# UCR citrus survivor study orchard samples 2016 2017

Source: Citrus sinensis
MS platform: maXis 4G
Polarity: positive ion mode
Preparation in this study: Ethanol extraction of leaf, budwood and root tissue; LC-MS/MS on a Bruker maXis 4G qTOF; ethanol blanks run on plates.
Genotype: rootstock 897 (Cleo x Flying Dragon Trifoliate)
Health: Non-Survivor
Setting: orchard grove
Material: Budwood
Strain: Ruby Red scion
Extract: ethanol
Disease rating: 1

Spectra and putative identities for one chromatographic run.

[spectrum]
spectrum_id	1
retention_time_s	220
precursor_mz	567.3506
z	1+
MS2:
- [567.3514] 100 = C27H47N6O7+ precursor
- [355.1979] 40 = C16H27N4O5+
- [242.1140] 36 = C10H16N3O4+
- [224.1033] 25 = C10H14N3O3+
- [454.2665] 21 = C21H36N5O6+
- [327.2010] 18
- [356.1952] 10
- [539.3558] 8 = C26H47N6O6+ (loss of CO)
- [426.2747] 8 = C25H36N3O3+
- [185.0887] 7
- [455.2737] 6 = C23H39N2O7+
- [328.2102] 6 = C15H28N4O4+•
- [145.0606] 6 = C5H9N2O3+
- [167.0807] 6 = C8H11N2O2+
- [440.2847] 5
- [468.2808] 5 = C22H38N5O6+ (loss of C5H9NO)
- [243.1206] 5 = C8H15N6O3+
- [157.0984] 4
ID: Ion C27H47N6O7+, likely [M+H]+ of C27H46N6O7; structure open. Likely class: Carboxylic acids and derivatives.
Ranked candidates for C27H46N6O7 [M+H]+: Cyclo(glycylleucylvalylleucylprolylseryl), CC(C)CC1N=C(O)C(C(C)C)N=C(O)C(CC(C)C)N=C(O)CN=C(O)C(CO)N=C(O)C2CCCN2C1=O 9% | CCC(C)C1NC(=O)CNC(=O)C(CO)NC(=O)C2CCCN2C(=O)C(C(C)CC)NC(=O)C(C(C)C)NC1=O (in silico) 6% | none of these 85%

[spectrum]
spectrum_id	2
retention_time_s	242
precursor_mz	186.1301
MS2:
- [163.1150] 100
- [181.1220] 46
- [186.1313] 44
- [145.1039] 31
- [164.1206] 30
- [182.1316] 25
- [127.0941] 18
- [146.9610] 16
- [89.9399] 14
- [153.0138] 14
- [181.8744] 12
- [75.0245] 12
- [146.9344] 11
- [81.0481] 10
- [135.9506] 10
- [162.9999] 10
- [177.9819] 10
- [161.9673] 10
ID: No annotation.

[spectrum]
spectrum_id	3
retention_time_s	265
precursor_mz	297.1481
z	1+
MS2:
- [135.1169] 100 = C10H15+
- [163.0406] 67
- [175.0386] 49 = C10H7O3+
- [297.1525] 39
- [199.0386] 39 = C12H7O3+ (loss of C7H14)
- [213.0564] 24
- [136.1223] 23
- [107.0840] 16
- [187.0387] 16 = C11H7O3+
- [93.0653] 14
- [255.1048] 11
- [79.0537] 11 = C6H7+
- [189.0553] 10 = C11H9O3+
- [189.0275] 9
- [241.0848] 9 = C15H13O3+ (loss of C4H8)
- [200.0385] 8
- [215.0667] 7
- [217.0829] 7
ID: The ion is C19H21O3+. Another ion of the same compound would help confirm this.

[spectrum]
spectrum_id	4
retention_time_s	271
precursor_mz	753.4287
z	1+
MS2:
- [753.4291] 100 = C38H57N8O8+ precursor
- [226.1181] 32 = C10H16N3O3+
- [396.2232] 19 = C18H30N5O5+
- [640.3447] 15 = C32H46N7O7+
- [509.3069] 11 = C24H41N6O6+
- [198.1233] 10 = C9H16N3O2+
- [339.2071] 9 = C21H27N2O2+
- [470.2410] 8
- [217.1344] 7
- [245.1297] 6
- [725.4395] 6
- [481.3152] 5
- [726.4374] 5
- [227.1199] 5
- [397.2242] 5
- [510.3200] 4
- [583.3255] 4
- [641.3481] 4
ID: Ion C38H57N8O8+, likely [M+H]+ of C38H56N8O8; structure open. Likely class: Carboxylic acids and derivatives.

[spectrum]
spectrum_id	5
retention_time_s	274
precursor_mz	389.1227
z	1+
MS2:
- [389.1222] 100 = C20H21O8+ precursor
- [359.0751] 69 = C18H15O8+ (loss of C2H6)
- [360.0773] 14
- [374.1035] 13
- [183.0285] 11 = C8H7O5+
- [344.0518] 9
- [211.0237] 7 = C9H7O6+
- [341.0661] 6 = C18H13O7+ (loss of C2H8O)
- [375.1000] 4
- [374.2149] 4
- [316.0550] 4
- [244.0382] 3
- [245.0450] 3 = C13H9O5+
- [273.0382] 3 = C14H9O6+
- [287.0541] 3 = C15H11O6+
- [314.0694] 3
- [315.0514] 2
- [355.0906] 2
ID: Ion C20H21O8+, likely [M+H]+ of C20H20O8; structure open. Likely class: Flavonoids.

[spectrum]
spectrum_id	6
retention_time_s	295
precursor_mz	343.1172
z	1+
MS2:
- [343.1168] 100 = C19H19O6+ precursor
- [313.0707] 43 = C17H13O6+ (loss of C2H6)
- [328.0946] 5 = C18H16O6+•
- [285.0734] 4
- [314.0726] 4
- [181.0153] 2
- [299.0963] 1
- [329.1016] 1
- [315.0721] 1
- [257.0839] 1
- [327.0822] 1
ID: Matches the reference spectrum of 6-Demethoxytangeretin. Formula C19H18O6, ion [M+H]+, structure COc1ccc(-c2cc(=O)c3c(OC)cc(OC)c(OC)c3o2)cc1. Belongs to Phenylpropanoids and polyketides / Flavonoids.

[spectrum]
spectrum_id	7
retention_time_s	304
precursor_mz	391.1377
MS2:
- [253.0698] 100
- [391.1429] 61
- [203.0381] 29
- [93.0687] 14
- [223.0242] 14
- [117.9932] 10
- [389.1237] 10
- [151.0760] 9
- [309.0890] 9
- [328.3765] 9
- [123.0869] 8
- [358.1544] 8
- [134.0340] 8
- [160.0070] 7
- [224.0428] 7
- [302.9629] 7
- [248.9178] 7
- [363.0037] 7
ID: Not annotated.

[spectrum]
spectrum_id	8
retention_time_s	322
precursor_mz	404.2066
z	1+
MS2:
- [105.0694] 100 = C8H9+
- [387.1803] 72 = C22H27O6+ (loss of NH3)
- [121.0645] 53 = C8H9O+
- [267.1224] 29 = C14H19O5+
- [388.1823] 24
- [147.0661] 16
- [129.0526] 8
- [119.0471] 6
- [106.0718] 6
- [281.1003] 5
- [268.1235] 4
- [111.0447] 3
- [122.0668] 3
- [389.1852] 3
- [93.0675] 3
- [369.1679] 2
ID: Ion C22H30NO6+, likely [M+NH4]+ of C22H26O6; structure open.
Ranked candidates for C22H26O6 [M+NH4]+: Cc1ccc(C2OC3COC(c4ccc(C)cc4)OC3C(C(O)CO)O2)cc1 47% | Cc1cccc(C2OC3COC(c4cccc(C)c4)OC3C(C(O)CO)O2)c1 6% | Cc1ccccc1C1OC2COC(c3ccccc3C)OC2C(C(O)CO)O1 5% | Cc1ccc(C2OCC(C3OC(c4ccc(C)cc4)OC3C(O)CO)O2)cc1 4% | none of these 38%

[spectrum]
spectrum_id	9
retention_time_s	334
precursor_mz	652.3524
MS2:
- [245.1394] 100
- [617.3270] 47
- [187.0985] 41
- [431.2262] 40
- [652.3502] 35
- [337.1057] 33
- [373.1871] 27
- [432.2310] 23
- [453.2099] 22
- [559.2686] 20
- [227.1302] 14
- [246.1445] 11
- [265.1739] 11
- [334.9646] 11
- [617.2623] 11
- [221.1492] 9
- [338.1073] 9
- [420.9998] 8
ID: Not annotated.

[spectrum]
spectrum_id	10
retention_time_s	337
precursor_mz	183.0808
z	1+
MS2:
- [183.0807] 100 = C13H11O+ precursor
- [105.0334] 84 = C7H5O+ benzoyl
- [159.9730] 12
- [97.9697] 8
- [113.9620] 6
- [117.9811] 5
- [141.9594] 5
- [131.9689] 4
- [160.9982] 4
- [115.9794] 4
- [137.1312] 4
- [143.0571] 3
- [142.9686] 3
- [165.0786] 2
- [180.9893] 2
- [160.9691] 2
- [118.9445] 2
ID: Best structure, with high confidence: Benzophenone, O=C(c1ccccc1)c1ccccc1 (C13H10O, [M+H]+).
Ranked candidates for C13H10O [M+H]+: Benzophenone, O=C(c1ccccc1)c1ccccc1 91% | none of these 9%

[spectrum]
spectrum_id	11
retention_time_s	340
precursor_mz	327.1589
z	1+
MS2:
- [193.0502] 100 = C10H9O4+
- [135.1169] 60 = C10H15+
- [205.0501] 20 = C11H9O4+
- [327.1566] 19 = C20H23O4+ precursor
- [136.1222] 17
- [93.0697] 11 = C7H9+
- [107.0869] 11
- [178.0249] 7
- [162.0338] 7
- [194.0542] 7
- [219.0662] 6
- [179.0323] 4
- [195.0526] 4
- [229.0488] 4
- [220.0677] 4
- [190.0276] 4
- [243.0593] 3
- [109.1041] 3
ID: The ion is C20H23O4+.

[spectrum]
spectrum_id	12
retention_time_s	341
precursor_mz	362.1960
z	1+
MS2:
- [193.0491] 100 = C10H9O4+
- [135.1158] 21 = C10H15+
- [153.1266] 15 = C10H17O+
- [194.0537] 11
- [178.0259] 7
- [327.1581] 7 = C20H23O4+ (loss of H2O + NH3)
- [133.0270] 6
- [93.0695] 4
- [107.0858] 3
- [136.1189] 3
- [81.0700] 3
- [205.0492] 3
- [163.0740] 2
- [154.1309] 2
ID: Ion C20H28NO5+, likely [M+NH4]+ of C20H24O5; structure open. Likely class: Coumarins and derivatives.

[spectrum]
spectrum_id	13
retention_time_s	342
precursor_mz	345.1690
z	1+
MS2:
- [193.0496] 100 = C10H9O4+
- [135.1159] 26 = C10H15+
- [133.0289] 10 = C8H5O2+
- [153.1257] 10
- [107.0854] 7 = C8H11+
- [194.0527] 6
- [93.0718] 5
- [178.0258] 5
- [163.0757] 3
- [205.0479] 3
- [137.0541] 2
ID: The ion is C20H25O5+.
Ranked candidates for C20H24O5 [M+H]+: COc1cc2ccc(=O)oc2cc1OCC=C(C)CCC=C(C)CO 10% | C=C(C)C(O)CCC(C)=CCOc1cc2oc(=O)ccc2cc1OC 7% | none of these 83%

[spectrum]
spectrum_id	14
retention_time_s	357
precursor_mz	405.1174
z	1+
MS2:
- [405.1179] 100 = C20H21O9+ precursor
- [375.0714] 21 = C18H15O9+ (loss of C2H6)
- [347.0760] 11 = C17H15O8+ (loss of C3H6O)
- [357.0604] 10 = C18H13O8+ (loss of C2H8O)
- [332.0483] 8
- [390.0939] 7 = C19H18O9+•
- [317.0283] 5 = C15H9O8+ (loss of C5H12O)
- [348.0791] 4
- [376.0701] 3
- [372.0869] 3
- [389.0824] 2
- [289.0352] 2
- [329.0645] 2 = C17H13O7+ (loss of C3H8O2)
- [333.0647] 2
- [178.0659] 2
- [303.0493] 2 = C15H11O7+
- [271.0565] 1
- [273.0810] 1
ID: Ion C20H21O9+, likely [M+H]+ of C20H20O9; structure open. Likely class: Flavonoids.

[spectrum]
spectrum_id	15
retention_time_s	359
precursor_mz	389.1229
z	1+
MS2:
- [389.1233] 100 = C20H21O8+ precursor
- [359.0764] 25 = C18H15O8+ (loss of C2H6)
- [341.0677] 10
- [374.0995] 5 = C19H18O8+•
- [360.0787] 5
- [356.0882] 3 = C19H16O7+•
- [197.0073] 3 = C8H5O6+
- [343.0441] 2
- [169.0127] 2 = C7H5O5+
- [331.0806] 2 = C17H15O7+ (loss of C3H6O)
- [316.0576] 2
- [344.0541] 1
- [215.0174] 1 = C8H7O7+
- [342.0697] 1
- [313.0762] 1
- [326.0401] 1
- [165.0578] 1
- [329.0977] 1
ID: 5-Demethylnobiletin, COc1ccc(-c2cc(=O)c3c(O)c(OC)c(OC)c(OC)c3o2)cc1OC or a close isomer (C20H20O8, [M+H]+). Likely class: Flavonoids.
Ranked candidates for C20H20O8 [M+H]+: 5-Demethylnobiletin, COc1ccc(-c2cc(=O)c3c(O)c(OC)c(OC)c(OC)c3o2)cc1OC 42% | UNII-8YB4C23QVN, COc1ccc(-c2cc(=O)c3c(OC)c(OC)c(O)c(OC)c3o2)cc1OC 7% | none of these 51%

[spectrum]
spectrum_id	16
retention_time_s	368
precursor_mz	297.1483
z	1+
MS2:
- [135.1164] 100 = C10H15+
- [163.0385] 88 = C9H7O3+
- [297.1490] 56 = C19H21O3+ precursor
- [175.0392] 36 = C10H7O3+
- [107.0853] 26 = C8H11+
- [93.0695] 25 = C7H9+
- [199.0387] 20 = C12H7O3+ (loss of C7H14)
- [213.0547] 17 = C13H9O3+ (loss of C6H12)
- [136.1204] 13
- [189.0540] 12 = C11H9O3+
- [201.0550] 11 = C12H9O3+ (loss of C7H12)
- [227.0709] 8 = C14H11O3+ (loss of C5H10)
- [241.0853] 8 = C15H13O3+ (loss of C4H8)
- [164.0422] 7
- [109.1009] 7 = C8H13+
- [187.0379] 6 = C11H7O3+
- [255.1018] 6 = C16H15O3+ (loss of C3H6)
- [176.0421] 5
ID: The ion is C19H21O3+. Likely class: Prenol lipids.

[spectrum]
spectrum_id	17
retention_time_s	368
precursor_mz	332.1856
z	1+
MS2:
- [163.0387] 100 = C9H7O3+
- [135.1167] 48 = C10H15+
- [153.1274] 29 = C10H17O+
- [297.1483] 17 = C19H21O3+ (loss of H2O + NH3)
- [107.0850] 11 = C8H11+
- [93.0699] 9 = C7H9+
- [164.0419] 8
- [175.0396] 8 = C10H7O3+
- [201.0549] 6 = C12H9O3+
- [136.1199] 5
- [199.0384] 4
- [213.0543] 4
- [298.1508] 3
- [189.0545] 3
- [81.0702] 3
- [154.1311] 2
- [119.0491] 2
- [209.0281] 2
ID: Ion C19H26NO4+, likely [M+NH4]+ of C19H22O4; structure open.
Ranked candidates for C19H22O4 [M+NH4]+: CC(=CCOc1ccc2ccc(=O)oc2c1)CCC1OC1(C)C 10% | C=C(C)C(O)CCC(C)=CCOc1ccc2ccc(=O)oc2c1 3% | none of these 87%

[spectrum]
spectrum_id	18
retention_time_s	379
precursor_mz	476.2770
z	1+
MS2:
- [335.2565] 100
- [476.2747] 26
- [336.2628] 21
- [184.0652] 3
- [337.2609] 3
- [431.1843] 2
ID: [M+H]+ of LPE 18:3, C23H42NO7P (rule-based lipid annotation).

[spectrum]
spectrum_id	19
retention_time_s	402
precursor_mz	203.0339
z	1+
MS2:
- [203.0340] 100 = C11H7O4+ precursor
- [147.0441] 15 = C9H7O2+ (loss of C2O2)
- [159.0428] 4
- [131.0488] 4 = C9H7O+ (loss of C2O3)
- [175.0394] 2 = C10H7O3+ (loss of CO)
- [119.0483] 2 = C8H7O+ (loss of C3O3)
- [148.0477] 2
- [160.0480] 1
ID: The ion is C11H7O4+. Likely class: Coumarins and derivatives.

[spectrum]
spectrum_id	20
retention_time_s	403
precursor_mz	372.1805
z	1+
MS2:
- [203.0341] 100 = C11H7O4+
- [153.1267] 30 = C10H17O+
- [135.1167] 16 = C10H15+
- [215.0338] 12 = C12H7O4+
- [204.0363] 12
- [93.0701] 7 = C7H9+
- [147.0432] 5 = C9H7O2+
- [107.0869] 5
- [337.1443] 4
- [159.0443] 4
- [81.0702] 4
- [131.0495] 3
- [175.0408] 2
- [154.1301] 2
ID: The ion is C21H26NO5+. Likely class: Coumarins and derivatives.

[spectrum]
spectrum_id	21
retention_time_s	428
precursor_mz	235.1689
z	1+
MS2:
- [235.1686] 100 = C15H23O2+ precursor
- [179.1062] 12 = C11H15O2+ (loss of C4H8)
- [229.9436] 2
- [180.0585] 1
- [181.1166] 1
- [180.1155] 1
- [195.0113] 1
- [209.1074] 1
- [113.9640] 1
- [206.9736] 1
- [189.9787] 1
- [178.0965] 1
- [171.9503] 1
ID: The ion is C15H23O2+.

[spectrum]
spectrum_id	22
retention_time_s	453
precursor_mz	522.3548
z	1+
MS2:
- [522.3542] 100 = C26H53NO7P+ precursor
- [184.0728] 94 = C5H15NO4P+
- [104.1065] 37 = C5H14NO+
- [507.4963] 20
- [508.0019] 9
- [124.9987] 6
- [185.0747] 5
- [392.8795] 5
- [87.0944] 5
- [339.3005] 5
- [487.2553] 5
- [214.8434] 4
- [350.0047] 4
- [498.4970] 4
- [279.0090] 4
- [452.0068] 4
- [479.0459] 4
- [516.4774] 4
ID: lysophosphatidylcholine; LPC 18:1; C26H52NO7P; [M+H]+.

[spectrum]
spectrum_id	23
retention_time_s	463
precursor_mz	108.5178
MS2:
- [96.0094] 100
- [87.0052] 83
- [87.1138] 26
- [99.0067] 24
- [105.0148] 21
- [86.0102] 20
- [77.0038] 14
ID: No annotation.

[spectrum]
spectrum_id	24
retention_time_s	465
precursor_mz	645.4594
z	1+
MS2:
- [98.9842] 100 = H4O4P+
- [211.1060] 18
- [113.1322] 14 = C8H17+
- [323.2339] 10 = C16H36O4P+
- [116.9920] 8
- [320.2571] 5
- [367.1876] 5
- [179.0703] 3
- [114.1355] 3
- [229.1140] 3
- [321.2312] 3
- [494.2570] 3
- [114.0914] 2
- [99.0396] 2
- [325.2572] 2
- [237.1253] 2
- [276.7357] 2
- [292.0346] 2
ID: The ion is C32H71O8P2+.
Ranked candidates for C16H35O4P [2M+H]+: Bis(2-ethylhexyl) phosphate, CCCCC(CC)COP(=O)(O)OCC(CC)CCCC 25% | bis(6-methylheptyl) hydrogen phosphate, CC(C)CCCCCOP(=O)(O)OCCCCCC(C)C 4% | none of these 71%

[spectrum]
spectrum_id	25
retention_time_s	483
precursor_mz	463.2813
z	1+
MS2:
- [337.2745] 100 = C21H37O3+
- [338.2770] 20
- [183.0408] 15 = C5H12O5P+
- [201.0528] 5 = C5H14O6P+
- [129.0566] 4
- [445.2752] 4
- [95.0849] 3
- [339.2816] 3
- [440.1718] 2
- [440.6720] 2
- [109.1004] 2
ID: Ion C23H44O7P+, likely [M+H]+ of C23H43O7P; structure open.
Ranked candidates for C23H43O7P [M+H]+: CCCCCC=CCC=CCCCCCCCC(=O)OCC(O)COP(=O)(O)OCC 50% | CCCCCC=CCC=CCCCCCCCC(=O)OCC(O)COP(=O)(OC)OC (in silico) 4% | CCCCCC=CCC=CCCCCCCCC(=O)OC(CO)COP(=O)(O)OCC (in silico) 3% | none of these 43%
